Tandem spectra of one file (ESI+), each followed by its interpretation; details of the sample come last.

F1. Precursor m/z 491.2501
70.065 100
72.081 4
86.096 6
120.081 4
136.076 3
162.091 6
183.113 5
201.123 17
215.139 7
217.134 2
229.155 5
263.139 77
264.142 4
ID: Fragment formulas: 263.139 C14H19N2O3+, 70.065 C4H8N+. Ion formula C24H35N4O7+; adduct and structure open. RT 3.4 min.

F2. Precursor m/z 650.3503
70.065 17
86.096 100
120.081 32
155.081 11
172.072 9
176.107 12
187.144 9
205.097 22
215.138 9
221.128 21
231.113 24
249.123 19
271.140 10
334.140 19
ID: Ion formula C30H48N7O9+; adduct and structure open. Likely class: Polypeptides. RT 3.4 min.

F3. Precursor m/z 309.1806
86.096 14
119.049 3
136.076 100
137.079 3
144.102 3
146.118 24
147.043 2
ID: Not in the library, but it fragments like H-Tyr-Leu-OH (CC(C)CC(NC(=O)C(N)Cc1ccc(O)cc1)C(=O)O) offset by +14.0157 = +CH2. (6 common, 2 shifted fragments) Likely C16H24N2O4, observed as [M+H]+. Most simply one more CH2 (methylated form or homolog), position undetermined. RT 3.4 min.

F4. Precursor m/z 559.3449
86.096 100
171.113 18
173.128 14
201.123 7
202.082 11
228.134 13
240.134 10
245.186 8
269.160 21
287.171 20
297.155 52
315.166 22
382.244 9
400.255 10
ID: Main product ions: 297.155 C13H21N4O4+, 86.096 C5H12N+. C25H47N6O8+; most likely C25H46N6O8 as [M+H]+. No structure assigned. Likely class: Carboxylic acids and derivatives. RT 3.4 min.

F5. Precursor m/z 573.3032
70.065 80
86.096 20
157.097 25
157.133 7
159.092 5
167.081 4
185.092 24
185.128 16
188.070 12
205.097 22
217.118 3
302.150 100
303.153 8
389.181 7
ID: Fragments: 302.150 C16H20N3O3+, 157.097 C7H13N2O2+, 70.065 C4H8N+. C28H41N6O7+; most likely C28H40N6O7 as [M+H]+. No structure assigned. Likely class: Polypeptides. RT 3.4 min.
Possible structures for C28H40N6O7 [M+H]+ (probability): CCC(C)C(N)C(=O)NC(C)C(=O)NC(CO)C(=O)N1CCCC1C(=O)NC(Cc1c[nH]c2ccccc12)C(=O)O (in silico) (0.14); not listed (0.86)

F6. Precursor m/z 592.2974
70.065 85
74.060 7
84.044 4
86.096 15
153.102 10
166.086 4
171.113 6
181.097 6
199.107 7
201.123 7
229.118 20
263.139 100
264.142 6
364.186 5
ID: Peaks explained: 263.139 C14H19N2O3+, 229.118 C10H17N2O4+, 86.096 C5H12N+, 70.065 C4H8N+. C28H42N5O9+; most likely C28H41N5O9 as [M+H]+. No structure assigned. RT 3.4 min.
Possible structures for C28H41N5O9 [M+H]+ (probability): CCC(C)C(N)C(=O)NC(CC(=O)O)C(=O)NC(C(=O)N1CCCC1C(=O)NC(Cc1ccccc1)C(=O)O)C(C)O (in silico) (0.14); CC(C)CC(N)C(=O)NC(CC(=O)O)C(=O)NC(C(=O)N1CCCC1C(=O)NC(Cc1ccccc1)C(=O)O)C(C)O (in silico) (0.07); not listed (0.79)

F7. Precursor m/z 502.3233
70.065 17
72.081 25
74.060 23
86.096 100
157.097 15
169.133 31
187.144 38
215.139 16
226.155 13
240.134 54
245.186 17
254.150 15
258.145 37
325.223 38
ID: C23H44N5O7+; most likely C23H43N5O7 as [M+H]+. No structure assigned. RT 3.4 min.

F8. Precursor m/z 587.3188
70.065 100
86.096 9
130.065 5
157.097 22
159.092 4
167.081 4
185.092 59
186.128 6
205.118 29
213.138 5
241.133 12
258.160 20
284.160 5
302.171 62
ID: Fragment formulas: 302.171 C13H24N3O5+, 70.065 C4H8N+. Ion formula C29H43N6O7+; adduct and structure open. Likely class: Polypeptides. RT 3.4 min.

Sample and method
Organism listed for the study: Mammalia
MS platform: Q Exactive
Method: LC-MS/MS, Q Exactive, DDA
Extract: 50% methanol
Material: in vitro digested food
Dataset: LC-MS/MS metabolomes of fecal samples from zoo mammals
Tags: Feces
